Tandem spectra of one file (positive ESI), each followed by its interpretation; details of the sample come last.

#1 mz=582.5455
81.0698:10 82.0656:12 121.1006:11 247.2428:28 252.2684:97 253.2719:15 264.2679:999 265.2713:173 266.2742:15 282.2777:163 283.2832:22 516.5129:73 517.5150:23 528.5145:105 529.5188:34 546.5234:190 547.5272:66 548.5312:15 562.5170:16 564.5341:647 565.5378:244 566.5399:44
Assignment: Ion C36H72NO4+, likely [M+H]+ of C36H71NO4; structure open. Likely class: Sphingolipids. Retention 502 s.
Assigned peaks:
- 252.2684 C17H34N+
- 264.2679 C18H34N+
- 282.2777 C18H36NO+
- 516.5129 C35H66NO+ (loss of CH6O3)
- 528.5145 C36H66NO+ (loss of 3 H2O)
- 546.5234 C36H68NO2+ (loss of 2 H2O)
- 564.5341 C36H70NO3+ (loss of H2O)

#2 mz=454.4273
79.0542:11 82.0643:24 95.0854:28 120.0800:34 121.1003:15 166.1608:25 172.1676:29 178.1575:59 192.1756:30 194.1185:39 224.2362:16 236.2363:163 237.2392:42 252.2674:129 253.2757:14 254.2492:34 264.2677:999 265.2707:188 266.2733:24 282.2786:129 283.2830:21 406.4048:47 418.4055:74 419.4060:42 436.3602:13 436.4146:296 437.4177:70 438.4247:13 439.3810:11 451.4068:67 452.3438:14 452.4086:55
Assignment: Cer 28:1;O2, C28H55NO3, [M+H]+; ceramide by its class-specific fragments. Retention 464 s.
Assigned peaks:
- 178.1575 C12H20N+
- 236.2363 C16H30N+
- 252.2674 C17H34N+
- 264.2677 C18H34N+
- 282.2786 C18H36NO+
- 406.4048 C27H52NO+ (loss of CH4O2)
- 418.4055 C28H52NO+ (loss of 2 H2O)
- 436.4146 C28H54NO2+ (loss of H2O)

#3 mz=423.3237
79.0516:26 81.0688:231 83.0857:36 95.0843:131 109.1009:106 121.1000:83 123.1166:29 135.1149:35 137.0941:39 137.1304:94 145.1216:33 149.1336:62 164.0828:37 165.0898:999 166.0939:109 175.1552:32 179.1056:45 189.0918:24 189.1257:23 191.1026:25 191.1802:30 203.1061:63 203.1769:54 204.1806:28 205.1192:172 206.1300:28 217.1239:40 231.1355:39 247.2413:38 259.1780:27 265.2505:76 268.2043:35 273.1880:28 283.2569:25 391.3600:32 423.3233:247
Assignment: Composition C29H43O2+; not identified further. Likely class: Prenol lipids. Retention 492 s.
Assigned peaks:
- 81.0688 C6H9+
- 95.0843 C7H11+
- 109.1009 C8H13+
- 121.1000 C9H13+
- 165.0898 C10H13O2+
- 179.1056 C11H15O2+
- 203.1061 C13H15O2+
- 265.2505 C18H33O+
- 423.3233 C29H43O2+ precursor
Ranked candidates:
- Vatiquinone, CC(C)=CCCC(C)=CCCC(C)=CCCC(C)(O)CCC1=C(C)C(=O)C(C)=C(C)C1=O as [M+H-H2O]+ (30%)
- CC(C)=CCCC(C)=CC=CC(C)=CCCC1(C)CCc2c(C)c(O)c(C)c(C)c2O1 as [M+H]+ (10%)
- something else (60%)

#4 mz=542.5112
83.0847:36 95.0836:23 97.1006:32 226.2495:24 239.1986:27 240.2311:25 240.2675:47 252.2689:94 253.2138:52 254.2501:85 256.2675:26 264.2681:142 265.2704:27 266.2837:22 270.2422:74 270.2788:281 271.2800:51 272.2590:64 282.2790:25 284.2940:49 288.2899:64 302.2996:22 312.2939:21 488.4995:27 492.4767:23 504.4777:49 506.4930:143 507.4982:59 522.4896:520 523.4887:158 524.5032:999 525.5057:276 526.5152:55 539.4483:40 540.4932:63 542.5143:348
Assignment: Ion C33H68NO4+, likely [M+H]+ of C33H67NO4; structure open. Likely class: Sphingolipids. Retention 522 s.
Assigned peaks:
- 240.2675 C16H34N+
- 252.2689 C17H34N+
- 264.2681 C18H34N+
- 270.2422 C16H32NO2+
- 270.2788 C17H36NO+
- 272.2590 C16H34NO2+
- 284.2940 C18H38NO+
- 288.2899 C17H38NO2+
- 506.4930 C33H64NO2+ (loss of 2 H2O)
- 524.5032 C33H66NO3+ (loss of H2O)
- 542.5143 C33H68NO4+ precursor

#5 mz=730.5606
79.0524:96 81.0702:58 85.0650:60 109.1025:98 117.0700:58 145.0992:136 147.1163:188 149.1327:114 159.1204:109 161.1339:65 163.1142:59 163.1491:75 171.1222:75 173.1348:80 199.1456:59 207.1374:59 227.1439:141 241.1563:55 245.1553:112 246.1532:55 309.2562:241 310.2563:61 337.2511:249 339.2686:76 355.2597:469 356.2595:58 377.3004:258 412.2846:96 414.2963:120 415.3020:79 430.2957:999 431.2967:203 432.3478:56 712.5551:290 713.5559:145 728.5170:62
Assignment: Ion C44H76NO7+, likely [M+H]+ of C44H75NO7; structure open. Likely class: Steroids and steroid derivatives. Retention 455 s.
Assigned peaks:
- 81.0702 C6H9+
- 85.0650 C5H9O+
- 117.0700 C9H9+
- 147.1163 C11H15+
- 149.1327 C11H17+
- 207.1374 C13H19O2+
- 227.1439 C16H19O+
- 309.2562 C23H33+
- 337.2511 C24H33O+
- 339.2686 C24H35O+
- 356.2595 C23H34NO2+
- 412.2846 C26H38NO3+
- 415.3020 C23H43O6+
- 430.2957 C26H40NO4+
- 432.3478 C27H46NO3+
- 713.5559 C44H75NO6+•
Ranked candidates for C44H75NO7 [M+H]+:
- CCCCCCC(O)CCCCCCCCCCC(=O)OC1CCC2(C)C(CCC3C2CC(=O)C2(C)C(C(C)CCC(=O)NCC(=O)O)CCC32)C1 (in silico) (22%)
- something else (78%)

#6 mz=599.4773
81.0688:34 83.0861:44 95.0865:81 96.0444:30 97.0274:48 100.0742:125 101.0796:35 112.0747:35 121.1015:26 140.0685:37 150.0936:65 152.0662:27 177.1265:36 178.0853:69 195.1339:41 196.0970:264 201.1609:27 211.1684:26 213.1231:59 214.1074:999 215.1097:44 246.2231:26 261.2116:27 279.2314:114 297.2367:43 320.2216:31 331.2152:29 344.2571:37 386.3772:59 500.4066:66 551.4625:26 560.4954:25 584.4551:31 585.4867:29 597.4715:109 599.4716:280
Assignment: No annotation. Retention 495 s.

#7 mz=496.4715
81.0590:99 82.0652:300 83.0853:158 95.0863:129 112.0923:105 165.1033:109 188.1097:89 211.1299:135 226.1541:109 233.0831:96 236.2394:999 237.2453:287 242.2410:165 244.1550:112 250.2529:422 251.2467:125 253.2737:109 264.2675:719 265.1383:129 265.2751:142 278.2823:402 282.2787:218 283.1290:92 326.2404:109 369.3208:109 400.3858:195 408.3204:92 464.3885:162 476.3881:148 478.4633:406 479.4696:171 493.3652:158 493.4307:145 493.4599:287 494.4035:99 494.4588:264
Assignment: Cer 31:1;O2, C31H61NO3, [M+H]+; ceramide by its class-specific fragments. Retention 518 s.
Assigned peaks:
- 82.0652 C5H8N+
- 83.0853 C6H11+
- 95.0863 C7H11+
- 250.2529 C17H32N+
- 264.2675 C18H34N+
- 278.2823 C19H36N+
- 282.2787 C18H36NO+
- 478.4633 C31H60NO2+ (loss of H2O)

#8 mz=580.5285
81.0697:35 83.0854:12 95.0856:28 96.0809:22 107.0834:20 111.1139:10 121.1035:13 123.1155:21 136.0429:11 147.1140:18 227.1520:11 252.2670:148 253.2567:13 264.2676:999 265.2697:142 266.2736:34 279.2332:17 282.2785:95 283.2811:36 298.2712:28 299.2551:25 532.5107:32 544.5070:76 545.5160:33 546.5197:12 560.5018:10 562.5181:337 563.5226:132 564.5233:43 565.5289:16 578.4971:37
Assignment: Ion C36H70NO4+, likely [M+H]+ of C36H69NO4; structure open. Retention 507 s.
Assigned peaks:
- 252.2670 C17H34N+
- 264.2676 C18H34N+
- 282.2785 C18H36NO+
- 544.5070 C36H66NO2+ (loss of 2 H2O)
- 562.5181 C36H68NO3+ (loss of H2O)

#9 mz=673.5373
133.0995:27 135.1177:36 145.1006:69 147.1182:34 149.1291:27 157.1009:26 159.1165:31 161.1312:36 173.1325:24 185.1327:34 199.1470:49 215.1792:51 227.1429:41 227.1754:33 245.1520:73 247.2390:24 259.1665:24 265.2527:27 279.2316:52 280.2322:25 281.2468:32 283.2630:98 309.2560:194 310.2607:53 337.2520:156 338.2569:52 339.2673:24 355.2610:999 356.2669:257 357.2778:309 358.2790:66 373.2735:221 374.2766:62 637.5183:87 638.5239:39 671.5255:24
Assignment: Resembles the [M+H]+ spectrum of *OC1CCC2(C)C(C1)CC(O)C1C2CC(O)C2(C)C(C(C)CCC(=O)O)CCC12 with * = one 18:3 acyl chain (m/z 669.5089); the precursor differs by +H4. Ion C42H73O6+, neutral C42H72O6. Treat the relationship as a lead only. Retention 491 s.
Assigned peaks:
- 145.1006 C11H13+
- 159.1165 C12H15+
- 161.1312 C12H17+
- 173.1325 C13H17+
- 185.1327 C14H17+
- 199.1470 C15H19+
- 215.1792 C16H23+
- 227.1429 C16H19O+
- 245.1520 C16H21O2+
- 265.2527 C18H33O+
- 279.2316 C18H31O2+
- 283.2630 C18H35O2+
- 337.2520 C24H33O+
- 355.2610 C24H35O2+
- 357.2778 C24H37O2+
- 373.2735 C24H37O3+
- 637.5183 C42H69O4+ (loss of 2 H2O)

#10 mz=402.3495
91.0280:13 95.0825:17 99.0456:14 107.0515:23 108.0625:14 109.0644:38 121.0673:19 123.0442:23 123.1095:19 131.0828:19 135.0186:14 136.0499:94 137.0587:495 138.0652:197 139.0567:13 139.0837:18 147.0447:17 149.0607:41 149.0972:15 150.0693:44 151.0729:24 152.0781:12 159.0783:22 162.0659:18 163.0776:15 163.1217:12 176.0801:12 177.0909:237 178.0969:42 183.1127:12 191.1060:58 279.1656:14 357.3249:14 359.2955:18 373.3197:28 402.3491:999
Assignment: No confident match or formula. Retention 523 s.

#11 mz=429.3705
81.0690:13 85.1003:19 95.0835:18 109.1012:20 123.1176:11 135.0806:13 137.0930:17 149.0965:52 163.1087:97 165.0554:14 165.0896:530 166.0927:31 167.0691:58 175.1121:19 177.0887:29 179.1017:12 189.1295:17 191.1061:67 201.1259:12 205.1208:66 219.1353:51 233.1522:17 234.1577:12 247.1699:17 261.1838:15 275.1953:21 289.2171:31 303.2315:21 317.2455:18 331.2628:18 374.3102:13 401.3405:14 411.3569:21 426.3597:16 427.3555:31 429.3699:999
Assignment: Composition C29H49O2+; not identified further. Likely class: Prenol lipids. Retention 529 s.
Assigned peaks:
- 149.0965 C10H13O+
- 165.0896 C10H13O2+
- 191.1061 C12H15O2+
- 205.1208 C13H17O2+
- 289.2171 C19H29O2+
- 429.3699 C29H49O2+ precursor
Ranked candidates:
- Cc1c(C)c2c(c(C)c1O)C=CC(C)(CCCC(C)CCCC(C)CCCC(C)C)O2 as [M+H]+ (12%)
- Tocopherylquinone, CC1=C(C)C(=O)C(CCC(C)(O)CCCC(C)CCCC(C)CCCC(C)C)=C(C)C1=O as [M+H-H2O]+ (9%)
- Cc1c(C)c2c(c(C)c1O)CCC(C)(CCCC(C)CCCC(C)CCCC(C)(C)O)O2 as [M+H-H2O]+ (4%)
- 13-hydroxy-alpha-tocopherol, Cc1c(C)c2c(c(C)c1O)CCC(C)(CCCC(C)CCCC(C)CCCC(C)CO)O2 as [M+H-H2O]+ (3%)
- something else (72%)

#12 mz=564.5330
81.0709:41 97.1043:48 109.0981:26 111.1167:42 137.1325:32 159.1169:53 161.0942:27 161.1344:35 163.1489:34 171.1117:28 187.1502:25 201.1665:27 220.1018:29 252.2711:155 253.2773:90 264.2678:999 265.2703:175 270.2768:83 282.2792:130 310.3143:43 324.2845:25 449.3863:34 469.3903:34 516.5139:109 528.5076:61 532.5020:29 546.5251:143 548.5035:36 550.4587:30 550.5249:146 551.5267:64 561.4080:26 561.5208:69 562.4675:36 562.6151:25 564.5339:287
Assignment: Level 3: Cer 18:1;O2/18:1 | C36H69NO3 | [M+H]+. Double-bond positions are not determined. Retention 502 s.
Assigned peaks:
- 111.1167 C8H15+
- 159.1169 C12H15+
- 264.2678 C18H34N+
- 270.2768 C17H36NO+
- 282.2792 C18H36NO+
- 516.5139 C35H66NO+ (loss of CH4O2)
- 546.5251 C36H68NO2+ (loss of H2O)
- 564.5339 C36H70NO3+ precursor

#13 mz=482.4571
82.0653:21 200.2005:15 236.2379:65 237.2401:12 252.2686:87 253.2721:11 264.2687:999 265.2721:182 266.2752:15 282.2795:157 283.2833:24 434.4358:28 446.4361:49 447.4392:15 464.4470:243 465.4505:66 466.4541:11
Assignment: ceramide; Cer 18:1;O2/12:0; C30H59NO3; [M+H]+. Retention 499 s.
Assigned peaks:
- 236.2379 C16H30N+
- 252.2686 C17H34N+
- 264.2687 C18H34N+
- 282.2795 C18H36NO+
- 446.4361 C30H56NO+ (loss of 2 H2O)
- 464.4470 C30H58NO2+ (loss of H2O)

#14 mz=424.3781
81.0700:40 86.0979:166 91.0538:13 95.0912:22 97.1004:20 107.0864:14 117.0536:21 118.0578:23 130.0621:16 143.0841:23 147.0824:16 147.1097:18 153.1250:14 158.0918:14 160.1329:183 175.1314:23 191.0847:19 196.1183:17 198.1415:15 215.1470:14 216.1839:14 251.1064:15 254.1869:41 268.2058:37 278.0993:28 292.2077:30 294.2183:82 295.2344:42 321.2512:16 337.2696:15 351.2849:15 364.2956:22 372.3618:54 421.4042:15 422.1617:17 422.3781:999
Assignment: Unassigned. Retention 469 s.

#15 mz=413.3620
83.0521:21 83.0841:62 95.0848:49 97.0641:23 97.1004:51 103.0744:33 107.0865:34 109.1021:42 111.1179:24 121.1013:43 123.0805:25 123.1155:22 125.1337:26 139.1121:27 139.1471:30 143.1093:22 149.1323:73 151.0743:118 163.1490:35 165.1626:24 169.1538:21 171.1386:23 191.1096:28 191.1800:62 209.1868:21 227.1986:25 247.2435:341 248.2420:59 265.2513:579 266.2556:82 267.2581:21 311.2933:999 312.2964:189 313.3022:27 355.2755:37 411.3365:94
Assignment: Ion C25H49O4+, likely [M+H]+ of C25H48O4; structure open. Likely class: Fatty Acyls. Retention 513 s.
Assigned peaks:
- 95.0848 C7H11+
- 97.1004 C7H13+
- 121.1013 C9H13+
- 149.1323 C11H17+
- 151.0743 C9H11O2+
- 191.1800 C14H23+
- 265.2513 C18H33O+
- 311.2933 C20H39O2+

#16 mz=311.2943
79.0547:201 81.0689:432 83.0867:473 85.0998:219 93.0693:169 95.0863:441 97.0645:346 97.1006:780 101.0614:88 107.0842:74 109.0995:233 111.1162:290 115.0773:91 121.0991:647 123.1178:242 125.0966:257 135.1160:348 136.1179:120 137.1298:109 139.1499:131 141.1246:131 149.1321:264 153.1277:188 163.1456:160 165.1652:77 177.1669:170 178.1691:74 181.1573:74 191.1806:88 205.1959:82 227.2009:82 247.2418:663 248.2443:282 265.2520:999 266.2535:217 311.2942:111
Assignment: Ion C20H39O2+, likely [M+H]+ of C20H38O2; structure open. Likely class: Fatty Acyls. Retention 499 s.
Assigned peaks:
- 79.0547 C6H7+
- 81.0689 C6H9+
- 93.0693 C7H9+
- 95.0863 C7H11+
- 97.0645 C6H9O+
- 97.1006 C7H13+
- 107.0842 C8H11+
- 111.1162 C8H15+
- 125.0966 C8H13O+
- 135.1160 C10H15+
- 149.1321 C11H17+
- 153.1277 C10H17O+
- 181.1573 C12H21O+
- 227.2009 C14H27O2+ (loss of C6H12)
- 247.2418 C18H31+ (loss of C2H8O2)
- 265.2520 C18H33O+ (loss of C2H6O)
- 311.2942 C20H39O2+ precursor

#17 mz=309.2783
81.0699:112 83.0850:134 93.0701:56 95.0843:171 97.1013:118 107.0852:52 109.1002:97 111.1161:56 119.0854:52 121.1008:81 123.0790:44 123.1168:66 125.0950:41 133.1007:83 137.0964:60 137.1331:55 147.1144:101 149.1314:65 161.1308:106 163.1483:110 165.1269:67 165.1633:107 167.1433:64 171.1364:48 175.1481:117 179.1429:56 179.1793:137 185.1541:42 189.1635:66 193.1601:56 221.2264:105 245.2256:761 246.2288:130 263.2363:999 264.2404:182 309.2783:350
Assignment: Ion C20H37O2+, likely [M+H]+ of C20H36O2; structure open. Likely class: Fatty Acyls. Retention 471 s.
Assigned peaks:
- 81.0699 C6H9+
- 83.0850 C6H11+
- 93.0701 C7H9+
- 95.0843 C7H11+
- 97.1013 C7H13+
- 107.0852 C8H11+
- 109.1002 C8H13+
- 111.1161 C8H15+
- 119.0854 C9H11+
- 121.1008 C9H13+
- 123.0790 C8H11O+
- 123.1168 C9H15+
- 125.0950 C8H13O+
- 133.1007 C10H13+
- 137.0964 C9H13O+
- 137.1331 C10H17+
- 149.1314 C11H17+
- 163.1483 C12H19+
- 165.1269 C11H17O+
- 165.1633 C12H21+
- 167.1433 C11H19O+
- 171.1364 C10H19O2+
- 179.1429 C12H19O+
- 179.1793 C13H23+
- 185.1541 C11H21O2+
- 221.2264 C16H29+ (loss of C4H8O2)
- 245.2256 C18H29+ (loss of C2H8O2)
- 263.2363 C18H31O+ (loss of C2H6O)
- 309.2783 C20H37O2+ precursor

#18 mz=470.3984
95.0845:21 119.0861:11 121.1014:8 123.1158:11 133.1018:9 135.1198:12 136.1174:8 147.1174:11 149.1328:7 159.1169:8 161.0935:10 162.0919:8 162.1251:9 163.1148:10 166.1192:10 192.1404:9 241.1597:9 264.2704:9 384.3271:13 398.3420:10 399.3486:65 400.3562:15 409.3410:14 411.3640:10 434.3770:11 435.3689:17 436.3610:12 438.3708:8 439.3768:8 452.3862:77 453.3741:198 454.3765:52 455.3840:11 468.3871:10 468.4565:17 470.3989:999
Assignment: Composition C31H52NO2+; not identified further. Retention 502 s.
Assigned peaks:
- 95.0845 C7H11+
- 119.0861 C9H11+
- 121.1014 C9H13+
- 123.1158 C9H15+
- 133.1018 C10H13+
- 147.1174 C11H15+
- 159.1169 C12H15+
- 162.0919 C10H12NO+
- 241.1597 C17H21O+
- 384.3271 C26H42NO+ (loss of C5H10O)
- 398.3420 C27H44NO+ (loss of C4H8O)
- 399.3486 C27H45NO+•
- 400.3562 C27H46NO+ (loss of C4H6O)
- 411.3640 C29H47O+ (loss of C2H5NO)
- 434.3770 C31H48N+ (loss of 2 H2O)
- 438.3708 C30H48NO+ (loss of CH4O)
- 452.3862 C31H50NO+ (loss of H2O)
- 453.3741 C31H49O2+ (loss of NH3)
- 470.3989 C31H52NO2+ precursor

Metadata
Species: Homo sapiens
Mass spectrometer: maXis
Method: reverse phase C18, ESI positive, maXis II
Material: feces
Extract: methanol-water (1:1)
Clinical group: healthy
Dataset: twin study
